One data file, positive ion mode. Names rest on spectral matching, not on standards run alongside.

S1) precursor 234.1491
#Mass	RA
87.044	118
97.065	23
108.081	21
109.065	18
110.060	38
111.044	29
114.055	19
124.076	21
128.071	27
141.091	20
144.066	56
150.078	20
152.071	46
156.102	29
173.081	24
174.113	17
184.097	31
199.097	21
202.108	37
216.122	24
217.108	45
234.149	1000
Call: Composition C14H20NO2+; not identified further. Retention time: 144 s.
Peak formulas, by exact mass: 234.149 precursor | 156.102 C8H14NO2+ loss of C6H6 | 152.071 C8H10NO2+ loss of C6H10 | 141.091 C8H13O2+ loss of C6H7N | 128.071 C6H10NO2+ loss of C8H10 | 124.076 C7H10NO+ loss of C7H10O | 114.055 C5H8NO2+ loss of C9H12 | 111.044 C6H7O2+ loss of C8H13N | 110.060 C6H8NO+ loss of C8H12O | 109.065 C7H9O+ loss of C7H11NO | 108.081 C7H10N+ loss of C7H10O2 | 97.065 C6H9O+ loss of C8H11NO | 87.044 C4H7O2+ loss of C10H13N

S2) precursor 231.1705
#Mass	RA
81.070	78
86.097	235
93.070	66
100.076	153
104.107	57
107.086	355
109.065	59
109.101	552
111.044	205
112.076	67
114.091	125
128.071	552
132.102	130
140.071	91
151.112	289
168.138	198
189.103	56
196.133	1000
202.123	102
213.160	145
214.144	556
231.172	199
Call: Composition C11H23N2O3+; not identified further. Retention time: 145 s.
Peak formulas, by exact mass: 231.172 precursor | 214.144 C11H20NO3+ loss of NH3 | 213.160 C11H21N2O2+ loss of H2O | 196.133 C11H18NO2+ loss of H2O + NH3 | 168.138 C10H18NO+ loss of CH5NO2 | 151.112 C10H15O+ loss of CH8N2O2 | 132.102 C6H14NO2+ loss of C5H9NO | 128.071 C6H10NO2+ loss of C5H13NO | 114.091 C6H12NO+ loss of C5H11NO2 | 112.076 C6H10NO+ loss of C5H13NO2 | 111.044 C6H7O2+ loss of C5H16N2O | 109.101 C8H13+ loss of C3H10N2O3 | 109.065 C7H9O+ loss of C4H14N2O2 | 107.086 C8H11+ loss of C3H12N2O3 | 104.107 C5H14NO+ loss of C6H9NO2 | 100.076 C5H10NO+ loss of C6H13NO2 | 93.070 C7H9+ loss of C4H14N2O3 | 86.097 C5H12N+ loss of C6H11NO3 | 81.070 C6H9+ loss of C5H14N2O3

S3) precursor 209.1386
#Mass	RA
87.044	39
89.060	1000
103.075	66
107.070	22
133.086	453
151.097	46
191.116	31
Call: C9H21O5+; most likely C9H20O5 as [M+H]+. No structure assigned. Retention time: 148 s.
Peak formulas, by exact mass: 151.097 C6H15O4+ loss of C3H6O | 103.075 C5H11O2+ loss of C4H10O3 | 89.060 C4H9O2+ loss of C5H12O3
Possible structures for C9H20O5 [M+H]+ (probability): 2-[2-[2-(2-hydroxyethoxy)ethoxy]ethoxy]propan-1-ol, CC(CO)OCCOCCOCCO (in silico) (0.16) | COCCOCCOCCOCCO (0.06) | other (0.78)

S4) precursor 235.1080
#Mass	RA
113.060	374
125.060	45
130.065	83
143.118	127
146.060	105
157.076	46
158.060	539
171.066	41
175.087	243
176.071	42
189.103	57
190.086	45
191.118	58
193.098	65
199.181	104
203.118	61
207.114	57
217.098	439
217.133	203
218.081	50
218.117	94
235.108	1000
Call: C12H15N2O3+; most likely C12H14N2O3 as [M+H]+. No structure assigned. Retention time: 152 s.
Peak formulas, by exact mass: 235.108 precursor | 218.081 C12H12NO3+ loss of NH3 | 217.098 C12H13N2O2+ loss of H2O | 193.098 C10H13N2O2+ loss of C2H2O | 191.118 C11H15N2O+ loss of CO2 | 190.086 C11H12NO2+ loss of CH3NO | 189.103 C11H13N2O+ loss of CH2O2 | 176.071 C10H10NO2+ loss of C2H5NO | 175.087 C10H11N2O+ loss of C2H4O2 | 158.060 C10H8NO+ loss of C2H7NO2 | 157.076 C10H9N2+ loss of C2H6O3 | 146.060 C9H8NO+ loss of C3H7NO2 | 130.065 C9H8N+ loss of C3H7NO3 | 125.060 C7H9O2+ loss of C5H6N2O | 113.060 C6H9O2+ loss of C6H6N2O

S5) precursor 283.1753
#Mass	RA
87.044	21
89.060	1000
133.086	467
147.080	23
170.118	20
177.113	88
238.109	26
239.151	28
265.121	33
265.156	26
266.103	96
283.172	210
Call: Neutral formula C12H26O7 ([M+H]+); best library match Hexaethylene glycol, SMILES OCCOCCOCCOCCOCCOCCO. Class: Organic oxygen compounds > Organooxygen compounds. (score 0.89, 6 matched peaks). Retention time: 156 s.
Peak formulas, by exact mass: 283.172 precursor | 177.113 C8H17O4+ (*CCOCCOCCOCCO) | 89.060 C4H9O2+ (*CCOCCO) | 87.044 C4H7O2+ loss of C8H20O5

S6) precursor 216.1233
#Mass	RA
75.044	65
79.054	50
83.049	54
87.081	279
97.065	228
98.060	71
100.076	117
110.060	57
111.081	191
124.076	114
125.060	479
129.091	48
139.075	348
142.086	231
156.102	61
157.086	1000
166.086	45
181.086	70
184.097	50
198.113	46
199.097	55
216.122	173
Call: Composition C10H18NO4+; not identified further. Retention time: 157 s.
Peak formulas, by exact mass: 216.122 precursor | 199.097 C10H15O4+ loss of NH3 | 198.113 C10H16NO3+ loss of H2O | 184.097 C9H14NO3+ loss of CH4O | 181.086 C10H13O3+ loss of H2O + NH3 | 166.086 C9H12NO2+ loss of CH6O2 | 157.086 C8H13O3+ loss of C2H5NO | 156.102 C8H14NO2+ loss of C2H4O2 | 142.086 C7H12NO2+ loss of C3H6O2 | 139.075 C8H11O2+ loss of C2H7NO2 | 129.091 C7H13O2+ loss of C3H5NO2 | 125.060 C7H9O2+ loss of C3H9NO2 | 124.076 C7H10NO+ loss of C3H8O3 | 111.081 C7H11O+ loss of C3H7NO3 | 110.060 C6H8NO+ loss of C4H10O3 | 100.076 C5H10NO+ loss of C5H8O3 | 98.060 C5H8NO+ loss of C5H10O3 | 97.065 C6H9O+ loss of C4H9NO3 | 87.081 C5H11O+ loss of C5H7NO3 | 83.049 C5H7O+ loss of C5H11NO3 | 79.054 C6H7+ loss of C4H11NO4 | 75.044 C3H7O2+ loss of C7H11NO2

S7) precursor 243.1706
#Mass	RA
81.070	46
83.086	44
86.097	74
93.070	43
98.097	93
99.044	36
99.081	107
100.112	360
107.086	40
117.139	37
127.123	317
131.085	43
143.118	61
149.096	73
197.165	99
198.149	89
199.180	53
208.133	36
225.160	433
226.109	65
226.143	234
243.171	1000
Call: C12H23N2O3+; most likely C12H22N2O3 as [M+H]+. No structure assigned. Retention time: 158 s.
Peak formulas, by exact mass: 243.171 precursor | 226.143 C12H20NO3+ loss of NH3 | 225.160 C12H21N2O2+ loss of H2O | 208.133 C12H18NO2+ loss of H2O + NH3 | 199.180 C11H23N2O+ loss of CO2 | 198.149 C11H20NO2+ loss of CH3NO | 197.165 C11H21N2O+ loss of CH2O2 | 149.096 C10H13O+ loss of C2H10N2O2 | 143.118 C7H15N2O+ loss of C5H8O2 | 131.085 C10H11+ loss of C2H12N2O3 | 127.123 C7H15N2+ loss of C5H8O3 | 117.139 C6H17N2+ loss of C6H6O3 | 107.086 C8H11+ loss of C4H12N2O3 | 100.112 C6H14N+ loss of C6H9NO3 | 99.081 C6H11O+ loss of C6H12N2O2 | 99.044 C5H7O2+ loss of C7H16N2O | 98.097 C6H12N+ loss of C6H11NO3 | 93.070 C7H9+ loss of C5H14N2O3 | 86.097 C5H12N+ loss of C7H11NO3 | 83.086 C6H11+ loss of C6H12N2O3 | 81.070 C6H9+ loss of C6H14N2O3

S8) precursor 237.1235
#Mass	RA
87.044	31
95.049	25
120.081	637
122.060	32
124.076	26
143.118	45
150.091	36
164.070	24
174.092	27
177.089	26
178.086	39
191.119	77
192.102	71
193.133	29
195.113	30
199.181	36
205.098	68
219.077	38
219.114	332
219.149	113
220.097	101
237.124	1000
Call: C12H17N2O3+; most likely C12H16N2O3 as [M+H]+. No structure assigned. Retention time: 159 s.
Peak formulas, by exact mass: 237.124 precursor | 220.097 C12H14NO3+ loss of NH3 | 219.114 C12H15N2O2+ loss of H2O | 205.098 C11H13N2O2+ loss of CH4O | 195.113 C10H15N2O2+ loss of C2H2O | 193.133 C11H17N2O+ loss of CO2 | 192.102 C11H14NO2+ loss of CH3NO | 191.119 C11H15N2O+ loss of CH2O2 | 178.086 C10H12NO2+ loss of C2H5NO | 174.092 C11H12NO+ loss of CH5NO2 | 150.091 C9H12NO+ loss of C3H5NO2 | 124.076 C7H10NO+ loss of C5H7NO2 | 122.060 C7H8NO+ loss of C5H9NO2 | 120.081 C8H10N+ loss of C4H7NO3 | 87.044 C4H7O2+ loss of C8H10N2O

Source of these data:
Source given for the study: Ocean Environmental Samples
Mass spectrometer: Q Exactive
Sample: method: Q Exactive
Title: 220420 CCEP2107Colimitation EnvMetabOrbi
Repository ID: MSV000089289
